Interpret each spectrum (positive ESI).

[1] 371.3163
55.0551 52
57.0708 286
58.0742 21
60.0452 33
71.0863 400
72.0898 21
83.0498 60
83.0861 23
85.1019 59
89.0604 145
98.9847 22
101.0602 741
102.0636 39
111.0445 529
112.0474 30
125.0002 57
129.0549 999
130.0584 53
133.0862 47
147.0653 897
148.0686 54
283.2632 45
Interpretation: Level 3: C22H42O4 | [M+H]+ | Di(2-ethylhexyl) adipate or isomer | O=C(CCCCC(=O)OCC(CC)CCCC)OCC(CC)CCCC. Compound class: Fatty Acyls. Retention time: 897 s.
Peak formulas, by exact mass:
m/z 55.0551 C4H7+
m/z 57.0708 C4H9+
m/z 71.0863 C5H11+
m/z 83.0498 C5H7O+
m/z 101.0602 C5H9O2+
m/z 111.0445 C6H7O2+
m/z 129.0549 C6H9O3+
m/z 147.0653 C6H11O4+

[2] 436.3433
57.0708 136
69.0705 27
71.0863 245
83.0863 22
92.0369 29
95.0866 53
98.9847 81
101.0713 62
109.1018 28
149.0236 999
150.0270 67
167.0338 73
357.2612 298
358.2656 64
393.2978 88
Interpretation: Likely formula C26H42O4 ([M+NH4]+, ion C26H46NO4+). Class: Benzene and substituted derivatives. Retention time: 913 s.
Peak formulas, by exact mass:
m/z 57.0708 C4H9+
m/z 71.0863 C5H11+
m/z 95.0866 C7H11+
m/z 149.0236 C8H5O3+
m/z 167.0338 C8H7O4+
Structure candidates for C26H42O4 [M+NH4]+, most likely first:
Dinonyl phthalate, CCCCCCCCCOC(=O)c1ccccc1C(=O)OCCCCCCCCC (0.10)
other (0.90)

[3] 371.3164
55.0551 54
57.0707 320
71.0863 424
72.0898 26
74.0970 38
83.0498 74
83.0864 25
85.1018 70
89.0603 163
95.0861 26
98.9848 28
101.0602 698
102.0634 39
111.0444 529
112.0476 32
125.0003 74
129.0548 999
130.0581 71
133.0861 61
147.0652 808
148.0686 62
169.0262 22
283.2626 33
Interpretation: Formula C22H42O4, ion [M+H]+. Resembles Di(2-ethylhexyl) adipate (CCCCC(CC)COC(=O)CCCCC(=O)OCC(CC)CCCC) but not peak for peak; possibly an isomer. Retention time: 904 s.
Peak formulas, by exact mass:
m/z 55.0551 C4H7+
m/z 57.0707 C4H9+
m/z 71.0863 C5H11+
m/z 83.0498 C5H7O+
m/z 101.0602 C5H9O2+
m/z 111.0444 C6H7O2+
m/z 129.0548 C6H9O3+
m/z 147.0652 C6H11O4+

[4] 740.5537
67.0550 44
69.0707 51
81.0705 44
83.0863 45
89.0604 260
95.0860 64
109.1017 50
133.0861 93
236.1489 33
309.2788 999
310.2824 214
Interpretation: Likely formula C38H74O12 ([M+NH4]+, ion C38H78NO12+). Class: Fatty Acyls. Retention time: 911 s.
Peak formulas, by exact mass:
m/z 67.0550 C5H7+
m/z 69.0707 C5H9+
m/z 81.0705 C6H9+
m/z 83.0863 C6H11+
m/z 89.0604 C4H9O2+
m/z 95.0860 C7H11+
m/z 109.1017 C8H13+
m/z 133.0861 C6H13O3+
m/z 309.2788 C20H37O2+
Structure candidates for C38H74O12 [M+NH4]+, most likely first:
CCCCCCCCC=CCCCCCCCC(=O)OCCOCCOCCOCCOCCOCCOCCOCCOCCOCCO (in silico) (0.22)
other (0.78)

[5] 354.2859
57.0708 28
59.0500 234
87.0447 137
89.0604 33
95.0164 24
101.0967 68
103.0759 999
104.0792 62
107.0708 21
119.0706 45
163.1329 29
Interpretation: Likely formula C17H36O6 ([M+NH4]+, ion C17H40NO6+). Class: Organooxygen compounds. Retention time: 915 s.
Peak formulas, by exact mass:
m/z 59.0500 C3H7O+
m/z 87.0447 C4H7O2+
m/z 101.0967 C6H13O+
m/z 103.0759 C5H11O2+
m/z 119.0706 C5H11O3+
Structure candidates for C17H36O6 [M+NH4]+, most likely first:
CCCCOCCOCCOCOCCOCCOCCCC (0.42)
other (0.58)

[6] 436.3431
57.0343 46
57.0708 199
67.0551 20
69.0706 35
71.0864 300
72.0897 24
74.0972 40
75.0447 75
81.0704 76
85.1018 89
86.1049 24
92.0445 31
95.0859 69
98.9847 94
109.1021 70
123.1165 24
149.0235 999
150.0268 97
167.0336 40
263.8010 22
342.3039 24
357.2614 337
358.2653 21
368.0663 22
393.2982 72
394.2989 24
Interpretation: Likely formula C26H42O4 ([M+NH4]+, ion C26H46NO4+). Class: Benzene and substituted derivatives. Retention time: 907 s.
Peak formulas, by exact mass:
m/z 57.0343 C3H5O+
m/z 57.0708 C4H9+
m/z 71.0864 C5H11+
m/z 75.0447 C3H7O2+
m/z 81.0704 C6H9+
m/z 85.1018 C6H13+
m/z 95.0859 C7H11+
m/z 109.1021 C8H13+
m/z 149.0235 C8H5O3+
m/z 167.0336 C8H7O4+
Structure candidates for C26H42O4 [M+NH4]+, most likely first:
Dinonyl phthalate, CCCCCCCCCOC(=O)c1ccccc1C(=O)OCCCCCCCCC (0.10)
other (0.90)

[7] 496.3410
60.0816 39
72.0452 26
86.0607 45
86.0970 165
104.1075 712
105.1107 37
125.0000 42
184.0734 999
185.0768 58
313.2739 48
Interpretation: Lipid: LPC 16:0 (C24H50NO7P, [M+H]+). Retention time: 904 s.
Peak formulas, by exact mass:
m/z 86.0607 C4H8NO+
m/z 86.0970 C5H12N+
m/z 104.1075 C5H14NO+
m/z 125.0000 C2H6O4P+
m/z 184.0734 C5H15NO4P+
m/z 313.2739 C19H37O3+

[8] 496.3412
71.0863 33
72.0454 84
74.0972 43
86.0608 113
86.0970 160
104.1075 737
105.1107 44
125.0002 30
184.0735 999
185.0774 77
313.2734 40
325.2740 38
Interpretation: LPC 16:0, C24H50NO7P, [M+H]+; lysophosphatidylcholine by its class-specific fragments. Branching and the place of the chain on the backbone are not determined. Retention time: 911 s.
Peak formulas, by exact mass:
m/z 72.0454 C3H6NO+
m/z 74.0972 C4H12N+
m/z 86.0608 C4H8NO+
m/z 86.0970 C5H12N+
m/z 104.1075 C5H14NO+
m/z 184.0735 C5H15NO4P+

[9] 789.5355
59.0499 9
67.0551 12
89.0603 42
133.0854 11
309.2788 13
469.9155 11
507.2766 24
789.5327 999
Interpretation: Likely formula C40H78O13 ([M+Na]+, ion C40H78NaO13+). Another ion of the same compound would help confirm this. Retention time: 906 s.
Peak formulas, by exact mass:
m/z 59.0499 C3H7O+
m/z 67.0551 C5H7+
m/z 89.0603 C4H9O2+
m/z 789.5327 C40H78NaO13+ precursor

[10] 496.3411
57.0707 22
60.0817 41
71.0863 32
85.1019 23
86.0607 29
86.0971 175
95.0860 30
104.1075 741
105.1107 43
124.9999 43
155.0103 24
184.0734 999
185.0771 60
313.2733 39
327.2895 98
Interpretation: LPC 16:0, C24H50NO7P, [M+H]+; lysophosphatidylcholine by its class-specific fragments. Retention time: 907 s.
Peak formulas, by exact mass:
m/z 60.0817 C3H10N+
m/z 86.0971 C5H12N+
m/z 104.1075 C5H14NO+
m/z 124.9999 C2H6O4P+
m/z 184.0734 C5H15NO4P+
m/z 327.2895 C20H39O3+

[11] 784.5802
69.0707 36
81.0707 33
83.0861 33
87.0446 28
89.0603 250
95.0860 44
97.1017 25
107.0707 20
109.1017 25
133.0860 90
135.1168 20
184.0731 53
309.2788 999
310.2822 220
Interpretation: Likely formula C40H78O13 ([M+NH4]+, ion C40H82NO13+). Retention time: 909 s.
Peak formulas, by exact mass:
m/z 89.0603 C4H9O2+
m/z 95.0860 C7H11+
m/z 133.0860 C6H13O3+
m/z 309.2788 C20H37O2+
Structure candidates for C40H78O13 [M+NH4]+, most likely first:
CCCCCCCCC=CCCCCCCCC(=O)OCCOCCOCCOCCOCCOCCOCCOCCOCCOCCOCCO (in silico) (0.20)
other (0.80)

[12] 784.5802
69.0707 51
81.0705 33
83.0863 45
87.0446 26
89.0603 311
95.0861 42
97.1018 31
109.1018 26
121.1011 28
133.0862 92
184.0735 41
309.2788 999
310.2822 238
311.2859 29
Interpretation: Likely formula C40H78O13 ([M+NH4]+, ion C40H82NO13+). Retention time: 900 s.
Peak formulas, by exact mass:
m/z 69.0707 C5H9+
m/z 83.0863 C6H11+
m/z 89.0603 C4H9O2+
m/z 95.0861 C7H11+
m/z 133.0862 C6H13O3+
m/z 309.2788 C20H37O2+
Structure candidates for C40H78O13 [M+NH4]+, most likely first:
CCCCCCCCC=CCCCCCCCC(=O)OCCOCCOCCOCCOCCOCCOCCOCCOCCOCCOCCO (in silico) (0.20)
other (0.80)

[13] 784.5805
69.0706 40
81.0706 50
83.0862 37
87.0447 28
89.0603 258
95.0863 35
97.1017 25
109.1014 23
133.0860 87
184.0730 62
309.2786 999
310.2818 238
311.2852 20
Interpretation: Likely formula C40H78O13 ([M+NH4]+, ion C40H82NO13+). Retention time: 902 s.
Peak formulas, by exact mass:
m/z 81.0706 C6H9+
m/z 89.0603 C4H9O2+
m/z 133.0860 C6H13O3+
m/z 309.2786 C20H37O2+
Structure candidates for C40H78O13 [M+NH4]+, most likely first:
CCCCCCCCC=CCCCCCCCC(=O)OCCOCCOCCOCCOCCOCCOCCOCCOCCOCCOCCO (in silico) (0.20)
other (0.80)

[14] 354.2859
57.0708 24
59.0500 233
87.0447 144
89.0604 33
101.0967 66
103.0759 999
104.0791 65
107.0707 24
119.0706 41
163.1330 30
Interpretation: Likely formula C17H36O6 ([M+NH4]+, ion C17H40NO6+). Class: Organooxygen compounds. Retention time: 918 s.
Peak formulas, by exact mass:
m/z 59.0500 C3H7O+
m/z 87.0447 C4H7O2+
m/z 101.0967 C6H13O+
m/z 103.0759 C5H11O2+
m/z 119.0706 C5H11O3+
Structure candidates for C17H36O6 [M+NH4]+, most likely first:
CCCCOCCOCCOCOCCOCCOCCCC (0.42)
other (0.58)

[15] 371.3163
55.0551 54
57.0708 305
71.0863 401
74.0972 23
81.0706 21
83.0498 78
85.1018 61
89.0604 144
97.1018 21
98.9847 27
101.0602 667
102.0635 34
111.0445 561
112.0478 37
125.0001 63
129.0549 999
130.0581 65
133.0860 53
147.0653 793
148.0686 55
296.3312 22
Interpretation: Tentative: Di(2-ethylhexyl) adipate (C22H42O4, [M+H]+), C(OC(=O)CCCCC(=O)OCC(CC)CCCC)C(CC)CCCC, or a close isomer. Retention time: 911 s.
Peak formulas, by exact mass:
m/z 55.0551 C4H7+
m/z 57.0708 C4H9+
m/z 71.0863 C5H11+
m/z 83.0498 C5H7O+
m/z 101.0602 C5H9O2+
m/z 111.0445 C6H7O2+
m/z 129.0549 C6H9O3+
m/z 147.0653 C6H11O4+

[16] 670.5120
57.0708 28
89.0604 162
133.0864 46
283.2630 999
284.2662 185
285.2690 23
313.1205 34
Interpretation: Likely formula C34H68O11 ([M+NH4]+, ion C34H72NO11+). Retention time: 895 s.
Peak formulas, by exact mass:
m/z 89.0604 C4H9O2+
m/z 133.0864 C6H13O3+
m/z 283.2630 C18H35O2+
Structure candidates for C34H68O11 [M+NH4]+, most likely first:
CCCCCCCCCCCCCCCC(=O)OCCOCCOCCOCCOCCOCCOCCOCCOCCO (0.53)
other (0.47)

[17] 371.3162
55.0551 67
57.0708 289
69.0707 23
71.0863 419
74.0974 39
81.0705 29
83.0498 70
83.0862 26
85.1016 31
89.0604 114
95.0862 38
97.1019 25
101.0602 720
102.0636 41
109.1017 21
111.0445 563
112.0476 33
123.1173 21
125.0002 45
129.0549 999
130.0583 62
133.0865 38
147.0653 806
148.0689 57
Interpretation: Neutral formula C22H42O4 ([M+H]+); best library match Di(2-ethylhexyl) adipate, SMILES CCCCC(CC)COC(=O)CCCCC(=O)OCC(CC)CCCC. Compound class: Lipids and lipid-like molecules > Fatty Acyls. Retention time: 918 s.
Peak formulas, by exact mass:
m/z 55.0551 C4H7+
m/z 57.0708 C4H9+ (*CCCC)
m/z 71.0863 C5H11+
m/z 83.0498 C5H7O+
m/z 101.0602 C5H9O2+
m/z 111.0445 C6H7O2+
m/z 129.0549 C6H9O3+
m/z 147.0653 C6H11O4+

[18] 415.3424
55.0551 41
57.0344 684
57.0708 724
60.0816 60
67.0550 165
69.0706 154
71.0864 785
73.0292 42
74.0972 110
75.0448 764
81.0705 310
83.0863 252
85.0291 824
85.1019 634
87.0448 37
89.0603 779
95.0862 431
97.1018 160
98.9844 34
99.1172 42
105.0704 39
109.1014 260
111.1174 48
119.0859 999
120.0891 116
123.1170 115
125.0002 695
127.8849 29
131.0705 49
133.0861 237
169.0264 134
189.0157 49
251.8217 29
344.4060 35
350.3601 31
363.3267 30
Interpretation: Composition C24H47O5+; not identified further. Another ion of the same compound would help confirm this. Retention time: 904 s.
Peak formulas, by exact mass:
m/z 55.0551 C4H7+
m/z 57.0344 C3H5O+
m/z 57.0708 C4H9+
m/z 67.0550 C5H7+
m/z 69.0706 C5H9+
m/z 71.0864 C5H11+
m/z 73.0292 C3H5O2+
m/z 75.0448 C3H7O2+
m/z 81.0705 C6H9+
m/z 83.0863 C6H11+
m/z 85.0291 C4H5O2+
m/z 85.1019 C6H13+
m/z 95.0862 C7H11+
m/z 97.1018 C7H13+
m/z 99.1172 C7H15+
m/z 109.1014 C8H13+
m/z 111.1174 C8H15+
m/z 119.0859 C9H11+
m/z 123.1170 C9H15+
m/z 131.0705 C6H11O3+

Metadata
Species: Theonella swinhoei
Acquired on: Q Exactive
Study design: Extracts of whole Theonella swinhoei (yellow chemotype) sponge were compared with two Entotheonella-enriched cell fractions obtained by differential centrifugation. The aim is to link the sponge's polyketides and modified peptides to the Entotheonella symbiont.
Material: whole sponge
Strain: yellow chemotype
Dataset: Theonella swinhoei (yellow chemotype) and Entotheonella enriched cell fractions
